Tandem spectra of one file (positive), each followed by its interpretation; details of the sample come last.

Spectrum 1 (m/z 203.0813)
[157.076, 81] C10H9N2+ (loss of CH2O2), [159.092, 274] C10H11N2+ (loss of CO2), [175.086, 999] C10H11N2O+ (loss of CO), [203.081, 460] C11H11N2O2+ (precursor)
-> C11H11N2O2+; most likely C11H10N2O2 as [M+H]+. No structure assigned. Elutes at 5.8 min.
Chance of each structure for C11H10N2O2 [M+H]+: 6,7-dimethylquinoxaline-2-carboxylic acid, Cc1cc2ncc(C(=O)O)nc2cc1C (29%) | other (71%)

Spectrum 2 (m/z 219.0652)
[91.054, 48] C7H7+, [131.085, 44] C10H11+ (loss of C2O4), [143.049, 117] C10H7O+ (loss of C2H4O3), [145.101, 40], [159.044, 76] C10H7O2+ (loss of C2H4O2), [159.117, 135], [160.052, 312] C10H8O2+•, [173.132, 57], [175.075, 999] C11H11O2+ (loss of CO2), [187.039, 191] C11H7O3+ (loss of CH4O), [201.104, 68], [201.127, 55], [205.049, 137] C11H9O4+ (loss of CH2), [219.065, 205] C12H11O4+ (precursor)
-> The ion is C12H11O4+. Elutes at 5.9 min.

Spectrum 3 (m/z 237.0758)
[143.049, 76] C10H7O+ (loss of C2H6O4), [159.117, 42], [160.052, 160] C10H8O2+•, [161.060, 294] C10H9O2+ (loss of C2H4O3), [175.075, 999] C11H11O2+ (loss of CH2O3), [177.127, 34], [187.039, 125] C11H7O3+ (loss of CH6O2), [192.138, 42], [205.049, 70] C11H9O4+ (loss of CH4O), [219.065, 910] C12H11O4+ (loss of H2O), [219.137, 63]
-> C12H13O5+; most likely C12H12O5 as [M+H]+. No structure assigned. Elutes at 5.9 min.

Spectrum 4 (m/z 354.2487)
[89.060, 233] C4H9O2+, [97.101, 284] C7H13+, [107.085, 97] C8H11+, [125.096, 521] C8H13O+, [133.086, 89] C6H13O3+, [143.107, 126] C8H15O2+, [169.122, 999] C10H17O2+, [187.133, 193] C10H19O3+, [231.159, 250], [301.143, 72], [319.156, 123], [319.212, 705] C16H31O6+ (loss of H2O + NH3), [337.164, 117], [337.224, 88]
-> C16H36NO7+; most likely C16H32O7 as [M+NH4]+. No structure assigned. Elutes at 5.9 min.

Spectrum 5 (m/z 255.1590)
[93.070, 68] C7H9+, [107.086, 95] C8H11+, [121.101, 76] C9H13+, [123.080, 81] C8H11O+, [145.101, 78] C11H13+, [149.096, 75] C10H13O+, [153.091, 69] C9H13O2+, [159.117, 100] C12H15+ (loss of C2H8O4), [173.133, 233] C13H17+ (loss of CH6O4), [177.127, 332] C12H17O+ (loss of C2H6O3), [191.143, 485] C13H19O+ (loss of CH2O2 + H2O), [219.138, 596] C14H19O2+ (loss of 2 H2O), [237.114, 72], [237.148, 999] C14H21O3+ (loss of H2O)
-> C14H23O4+; most likely C14H22O4 as [M+H]+. No structure assigned. Elutes at 5.9 min.

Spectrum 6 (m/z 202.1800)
[81.070, 181] C6H9+, [83.086, 410] C6H11+, [93.070, 229] C7H9+, [95.085, 161] C7H11+, [97.065, 206] C6H9O+, [107.086, 241] C8H11+ (loss of C3H13NO2), [109.101, 126] C8H13+ (loss of C3H11NO2), [111.080, 181] C7H11O+ (loss of C4H13NO), [121.101, 208] C9H13+ (loss of C2H11NO2), [125.096, 113] C8H13O+ (loss of C3H11NO), [149.132, 999] C11H17+ (loss of 2 H2O + NH3), [167.143, 453] C11H19O+ (loss of H2O + NH3), [184.169, 229] C11H22NO+ (loss of H2O), [185.117, 149]
-> The ion is C11H24NO2+. Elutes at 5.9 min.

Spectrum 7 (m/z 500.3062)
[83.086, 50] C6H11+, [89.060, 79] C4H9O2+, [111.080, 34], [133.086, 56] C6H13O3+, [183.101, 50] C10H15O3+, [201.112, 999] C10H17O4+, [245.138, 159] C12H21O5+, [289.164, 134], [333.190, 56], [377.216, 31], [465.269, 103] C22H41O10+ (loss of H2O + NH3)
-> C22H46NO11+; most likely C22H42O11 as [M+NH4]+. No structure assigned. Elutes at 6.0 min.

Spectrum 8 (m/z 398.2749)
[89.060, 246] C4H9O2+, [97.101, 215] C7H13+, [99.044, 50] C5H7O2+, [107.085, 74] C8H11+, [125.096, 424] C8H13O+, [131.070, 75] C6H11O3+, [133.086, 143] C6H13O3+, [143.107, 95] C8H15O2+, [169.122, 999] C10H17O2+, [187.133, 185] C10H19O3+, [231.159, 149], [275.185, 149], [363.238, 429] C18H35O7+ (loss of H2O + NH3), [381.248, 61] C18H37O8+ (loss of NH3)
-> C18H40NO8+; most likely C18H36O8 as [M+NH4]+. No structure assigned. Elutes at 6.0 min.

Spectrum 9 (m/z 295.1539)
[107.085, 379] C8H11+, [119.085, 320] C9H11+, [125.096, 284] C8H13O+, [133.101, 306] C10H13+, [145.101, 300] C11H13+, [157.101, 278] C12H13+, [171.117, 277], [189.127, 310] C13H17O+, [217.122, 294] C14H17O2+ (loss of C2H6O3), [231.138, 645] C15H19O2+ (loss of CH2O2 + H2O), [249.148, 533] C15H21O3+ (loss of CH2O2), [259.133, 502] C16H19O3+ (loss of 2 H2O), [277.143, 947] C16H21O4+ (loss of H2O), [295.153, 999] C16H23O5+ (precursor)
-> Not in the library, but it fragments like Burrodin (C=C1C(=O)OC2CC(C)C3C(O)CC(=O)C3(C)CC12) offset by +30.0106 = +CH2O. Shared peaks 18, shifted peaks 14. That gives C16H22O5 ([M+H]+). The formula is firmer than the structure. Elutes at 6.1 min.

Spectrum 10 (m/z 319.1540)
[119.085, 148] C9H11+, [145.101, 137] C11H13+, [157.101, 150] C12H13+, [171.117, 166] C13H15+, [185.133, 138] C14H17+, [213.127, 195] C15H17O+, [227.143, 151] C16H19O+ (loss of C2H4O4), [255.138, 265] C17H19O2+ (loss of CH2O2 + H2O), [273.149, 253] C17H21O3+ (loss of CH2O2), [283.133, 164] C18H19O3+ (loss of 2 H2O), [283.169, 256], [301.144, 464] C18H21O4+ (loss of H2O), [301.180, 349], [319.153, 999] C18H23O5+ (precursor)
-> The ion is C18H23O5+. Elutes at 6.1 min.

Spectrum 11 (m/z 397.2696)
[98.096, 35] C6H12N+, [152.143, 22], [182.154, 49] C11H20NO+, [244.206, 43] C17H26N+, [261.233, 24], [262.217, 28] C17H28NO+, [279.243, 639] C17H31N2O+, [297.253, 356] C17H33N2O2+, [379.259, 146] C21H35N2O4+ (loss of H2O), [397.269, 999] C21H37N2O5+ (precursor)
-> C21H37N2O5+; most likely C21H36N2O5 as [M+H]+. No structure assigned. Elutes at 6.1 min.

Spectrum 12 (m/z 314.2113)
[107.086, 13], [198.112, 19], [200.143, 114] C14H18N+, [214.159, 38] C15H20N+, [215.167, 345] C15H21N+•, [233.153, 13], [251.164, 17], [261.150, 20], [270.221, 56] C19H28N+ (loss of CO2), [273.111, 14], [279.122, 12], [279.159, 32], [297.134, 13], [314.211, 999] C20H28NO2+ (precursor)
-> The ion is C20H28NO2+. Elutes at 6.1 min.

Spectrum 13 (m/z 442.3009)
[81.070, 59] C6H9+, [89.060, 271] C4H9O2+, [97.101, 189] C7H13+, [99.044, 56] C5H7O2+, [107.085, 63] C8H11+, [125.096, 356] C8H13O+, [133.086, 174] C6H13O3+, [143.107, 84] C8H15O2+, [169.122, 999] C10H17O2+, [187.133, 152] C10H19O3+, [231.159, 150] C12H23O4+, [275.186, 88], [319.212, 76], [407.263, 301] C20H39O8+ (loss of H2O + NH3)
-> The ion is C20H44NO9+. Elutes at 6.2 min.

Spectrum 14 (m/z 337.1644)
[119.085, 293] C9H11+, [145.101, 293] C11H13+, [159.117, 266] C12H15+, [171.116, 289] C13H15+, [231.138, 293] C15H19O2+, [245.152, 274] C16H21O2+ (loss of C2H4O4), [255.138, 322] C17H19O2+ (loss of CH6O4), [273.149, 685] C17H21O3+ (loss of CH2O2 + H2O), [291.158, 397] C17H23O4+ (loss of CH2O2), [301.143, 629] C18H21O4+ (loss of 2 H2O), [301.180, 347], [319.154, 999] C18H23O5+ (loss of H2O), [319.190, 309], [337.164, 716] C18H25O6+ (precursor)
-> C18H25O6+; most likely C18H24O6 as [M+H]+. No structure assigned. Elutes at 6.2 min.

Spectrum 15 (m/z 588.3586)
[83.086, 66] C6H11+, [89.060, 176] C4H9O2+, [133.086, 104] C6H13O3+, [183.101, 68] C10H15O3+, [201.112, 999] C10H17O4+, [245.138, 159] C12H21O5+, [289.164, 164] C14H25O6+, [333.190, 76], [553.321, 57] C26H49O12+ (loss of H2O + NH3)
-> C26H54NO13+; most likely C26H50O13 as [M+NH4]+. No structure assigned. Class: Fatty Acyls. Elutes at 6.2 min.
Chance of each structure for C26H50O13 [M+NH4]+: O=C(CCCCCCC(=O)OCCOCCOCCOCCOCCO)OCCOCCOCCOCCO (in silico) (19%) | other (81%)

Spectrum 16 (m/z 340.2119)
[91.054, 201] C7H7+, [93.070, 168] C7H9+, [105.070, 161] C8H9+, [107.049, 129] C7H7O+, [117.070, 159] C9H9+, [119.085, 169] C9H11+, [129.091, 177] C7H13O2+, [131.085, 222] C10H11+, [145.101, 146] C11H13+, [286.180, 215] C18H24NO2+ (loss of 3 H2O), [304.191, 551] C18H26NO3+ (loss of 2 H2O), [305.174, 140] C18H25O4+ (loss of H2O + NH3), [322.201, 999] C18H28NO4+ (loss of H2O), [340.214, 177] C18H30NO5+ (precursor)
-> The ion is C18H30NO5+. Elutes at 6.2 min.

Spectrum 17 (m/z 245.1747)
[79.054, 162] C6H7+, [81.070, 353] C6H9+, [83.049, 104] C5H7O+, [93.070, 473] C7H9+, [95.085, 257] C7H11+, [97.065, 252] C6H9O+, [97.101, 191] C7H13+, [99.044, 176] C5H7O2+, [111.117, 109] C8H15+, [121.101, 705] C9H13+, [139.112, 936] C9H15O+, [183.138, 999] C11H19O2+ (loss of C2H6O2), [201.148, 145] C11H21O3+ (loss of C2H4O), [245.175, 820] C13H25O4+ (precursor)
-> The ion is C13H25O4+. Elutes at 6.2 min.

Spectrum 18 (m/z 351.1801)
[107.085, 261] C8H11+, [121.101, 223] C9H13+, [133.101, 224] C10H13+, [135.080, 225] C9H11O+, [187.111, 226] C13H15O+, [203.106, 228] C13H15O2+, [259.169, 299] C17H23O2+ (loss of C2H4O4), [269.154, 407] C18H21O2+ (loss of CH6O4), [273.149, 236] C17H21O3+ (loss of C2H6O3), [287.164, 759] C18H23O3+ (loss of CH2O2 + H2O), [305.175, 500] C18H25O4+ (loss of CH2O2), [315.159, 613] C19H23O4+ (loss of 2 H2O), [333.170, 999] C19H25O5+ (loss of H2O), [351.179, 812] C19H27O6+ (precursor)
-> C19H27O6+; most likely C19H26O6 as [M+H]+. No structure assigned. Elutes at 6.3 min.

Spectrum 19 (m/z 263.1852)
[79.054, 86] C6H7+, [81.070, 233] C6H9+, [89.060, 116] C4H9O2+, [93.070, 252] C7H9+, [95.085, 149] C7H11+, [97.065, 153] C6H9O+, [107.070, 85] C4H11O3+, [121.101, 423] C9H13+, [139.112, 729] C9H15O+, [183.138, 730] C11H19O2+ (loss of C2H8O3), [201.148, 99] C11H21O3+ (loss of C2H6O2), [217.122, 97], [245.118, 109], [245.175, 999] C13H25O4+ (loss of H2O)
-> C13H27O5+; most likely C13H26O5 as [M+H]+. No structure assigned. Elutes at 6.3 min.
Chance of each structure for C13H26O5 [M+H]+: O=C(CCCCCCCCO)OCCOCCO (in silico) (13%) | other (87%)

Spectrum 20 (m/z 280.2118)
[81.070, 87] C6H9+, [89.060, 55] C4H9O2+, [93.070, 90] C7H9+, [95.085, 59] C7H11+, [97.065, 52] C6H9O+, [97.101, 38], [111.080, 38], [121.101, 198] C9H13+, [139.112, 383] C9H15O+, [157.122, 42], [183.138, 365] C11H19O2+ (loss of C2H11NO3), [201.148, 47] C11H21O3+ (loss of C2H9NO2), [245.175, 999] C13H25O4+ (loss of H2O + NH3), [263.186, 53] C13H27O5+ (loss of NH3)
-> C13H30NO5+; most likely C13H26O5 as [M+NH4]+. No structure assigned. Elutes at 6.3 min.
Chance of each structure for C13H26O5 [M+NH4]+: O=C(CCCCCCCCO)OCCOCCO (in silico) (14%) | other (86%)

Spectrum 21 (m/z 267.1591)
[107.085, 329] C8H11+, [119.085, 330] C9H11+, [121.101, 268] C9H13+, [125.096, 301] C8H13O+, [133.101, 300] C10H13+, [137.096, 280] C9H13O+, [149.096, 310] C10H13O+, [151.075, 348] C9H11O2+, [183.101, 306] C10H15O3+ (loss of C5H8O), [189.127, 362] C13H17O+ (loss of C2H6O3), [203.143, 444] C14H19O+ (loss of CH2O2 + H2O), [231.138, 500] C15H19O2+ (loss of 2 H2O), [249.148, 999] C15H21O3+ (loss of H2O), [267.159, 778] C15H23O4+ (precursor)
-> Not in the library, but it fragments like Terrecyclic Acid (C=C1C(=O)CC2C3CCC(C(=O)O)C12CC3(C)C) offset by +18.0106 = +H2O. 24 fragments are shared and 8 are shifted. Ion formula C15H23O4+. The formula is firmer than the structure. Elutes at 6.3 min.

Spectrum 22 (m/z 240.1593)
[83.049, 121] C5H7O+, [93.070, 67] C7H9+, [95.085, 72] C7H11+, [111.080, 135] C7H11O+, [113.059, 72] C6H9O2+, [123.080, 92] C8H11O+, [139.075, 218] C8H11O2+, [149.060, 153], [167.070, 83] C9H11O3+ (loss of C4H11N), [177.127, 134] C12H17O+ (loss of CH5NO2), [195.122, 66], [205.122, 355] C13H17O2+ (loss of H2O + NH3), [223.133, 999] C13H19O3+ (loss of NH3), [240.159, 322] C13H22NO3+ (precursor)
-> The ion is C13H22NO3+. Elutes at 6.4 min.

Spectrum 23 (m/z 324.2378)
[81.070, 124] C6H9+, [89.060, 233] C4H9O2+, [93.070, 119] C7H9+, [95.085, 68] C7H11+, [97.065, 76] C6H9O+, [97.101, 50] C7H13+, [121.101, 271] C9H13+, [133.086, 107] C6H13O3+, [139.112, 603] C9H15O+, [151.096, 84] C6H15O4+, [157.122, 67] C9H17O2+, [183.138, 880], [201.148, 229], [289.201, 999] C15H29O5+ (loss of H2O + NH3)
-> C15H34NO6+; most likely C15H30O6 as [M+NH4]+. No structure assigned. Class: Fatty Acyls. Elutes at 6.4 min.
Chance of each structure for C15H30O6 [M+NH4]+: O=C(CCCCCCCCO)OCCOCCOCCO (in silico) (7%) | O=C(O)CCCCCCCCOCCOCCOCCO (in silico) (3%) | other (90%)

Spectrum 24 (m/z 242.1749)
[81.070, 205] C6H9+, [95.085, 311] C7H11+, [99.044, 257] C5H7O2+, [119.085, 250] C9H11+, [123.080, 230] C8H11O+, [133.101, 231] C10H13+, [137.133, 208] C10H17+, [161.132, 999] C12H17+ (loss of CH7NO3), [171.117, 311] C13H15+ (loss of H9NO3), [179.143, 735] C12H19O+ (loss of CH5NO2), [189.127, 502] C13H17O+ (loss of 2 H2O + NH3), [207.138, 627] C13H19O2+ (loss of H2O + NH3), [225.148, 380] C13H21O3+ (loss of NH3), [242.174, 493] C13H24NO3+ (precursor)
-> The ion is C13H24NO3+. Elutes at 6.4 min.

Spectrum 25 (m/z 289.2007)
[79.054, 118] C6H7+, [81.070, 212] C6H9+, [89.060, 129] C4H9O2+, [93.070, 289] C7H9+, [95.085, 212] C7H11+, [97.065, 120] C6H9O+, [99.044, 137] C5H7O2+, [121.101, 359] C9H13+, [139.112, 484] C9H15O+, [183.138, 999] C11H19O2+, [201.147, 133] C11H21O3+ (loss of C4H8O2), [229.159, 93], [271.169, 196], [289.202, 105] C15H29O5+ (precursor)
-> The ion is C15H29O5+. Class: Fatty Acyls. Elutes at 6.4 min.

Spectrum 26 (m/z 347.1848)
[107.085, 182] C8H11+, [119.086, 133] C9H11+, [121.101, 136] C9H13+, [157.101, 167] C12H13+, [171.116, 136] C13H15+, [269.153, 133] C18H21O2+ (loss of C2H6O3), [283.133, 130] C18H19O3+ (loss of C2H8O2), [283.169, 279] C19H23O2+ (loss of CH2O2 + H2O), [301.144, 135] C18H21O4+ (loss of C2H6O), [301.180, 199] C19H25O3+ (loss of CH2O2), [311.164, 275] C20H23O3+ (loss of 2 H2O), [329.139, 183], [329.175, 435] C20H25O4+ (loss of H2O), [347.185, 999] C20H27O5+ (precursor)
-> The ion is C20H27O5+. Elutes at 6.4 min.

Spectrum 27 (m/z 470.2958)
[89.060, 51] C4H9O2+, [97.101, 35], [125.096, 47] C8H13O+, [215.128, 999] C11H19O4+, [259.154, 109], [303.180, 91], [347.206, 48], [435.258, 111] C21H39O9+ (loss of H2O + NH3)
-> C21H44NO10+; most likely C21H40O10 as [M+NH4]+. No structure assigned. Elutes at 6.5 min.
Chance of each structure for C21H40O10 [M+NH4]+: O=C(O)CCCCCCCC(=O)OCCOCCOCCOCCOCCOCCO (in silico) (21%) | other (79%)

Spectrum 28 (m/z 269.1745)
[97.065, 328] C6H9O+, [107.085, 467] C8H11+, [121.101, 232] C9H13+, [125.060, 172] C7H9O2+, [125.096, 253] C8H13O+, [149.096, 194] C10H13O+, [151.111, 212] C10H15O+, [167.106, 681] C10H15O2+, [191.143, 172] C13H19O+ (loss of C2H6O3), [193.122, 296] C12H17O2+ (loss of C3H8O2), [209.153, 173] C13H21O2+ (loss of C2H4O2), [233.153, 395] C15H21O2+ (loss of 2 H2O), [251.164, 999] C15H23O3+ (loss of H2O), [269.173, 221] C15H25O4+ (precursor)
-> The ion is C15H25O4+. Elutes at 6.5 min.

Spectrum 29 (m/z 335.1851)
[119.086, 174] C9H11+, [135.117, 280] C10H15+, [145.101, 179] C11H13+, [159.117, 199] C12H15+, [171.117, 178] C13H15+, [257.154, 174] C17H21O2+ (loss of C2H6O3), [271.133, 218] C17H19O3+ (loss of C2H8O2), [271.169, 400] C18H23O2+ (loss of CH2O2 + H2O), [289.143, 175] C17H21O4+ (loss of C2H6O), [289.179, 199] C18H25O3+ (loss of CH2O2), [299.164, 459] C19H23O3+ (loss of 2 H2O), [317.138, 289], [317.175, 999] C19H25O4+ (loss of H2O), [335.185, 970] C19H27O5+ (precursor)
-> The ion is C19H27O5+. Elutes at 6.5 min.

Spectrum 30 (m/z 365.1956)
[107.085, 240] C8H11+, [145.101, 250] C11H13+, [159.117, 434] C12H15+, [181.122, 240] C11H17O2+, [201.127, 261] C14H17O+, [229.122, 284] C15H17O2+, [283.169, 311] C19H23O2+ (loss of CH6O4), [301.143, 301] C18H21O4+ (loss of C2H8O2), [301.180, 335] C19H25O3+ (loss of CH2O2 + H2O), [311.164, 244] C20H23O3+ (loss of 3 H2O), [329.175, 423] C20H25O4+ (loss of 2 H2O), [347.147, 354], [347.186, 999] C20H27O5+ (loss of H2O), [365.198, 533] C20H29O6+ (precursor)
-> C20H29O6+; most likely C20H28O6 as [M+H]+. No structure assigned. Elutes at 6.5 min.

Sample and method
Source given for the study: environmental samples
Mass spectrometer: Q Exactive
Study design: Ocean dissolved organic matter (DOM) from a coastal pier was extracted on PPL sorbent at different sample pH values to optimize extraction. Duplicate extractions at pH 3 to 6 are compared, with blanks included.
Preparation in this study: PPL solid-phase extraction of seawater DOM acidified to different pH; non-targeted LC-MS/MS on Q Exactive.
Material: seawater dissolved organic matter
Setting: coastal pier, seawater
Extract: PPL solid-phase extraction at pH 4
Treatment: sample pH 4 before extraction
Project: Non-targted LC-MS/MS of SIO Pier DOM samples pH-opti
Keywords: DOM, non-targted metabolomics, San Diego, Ocean
Accession: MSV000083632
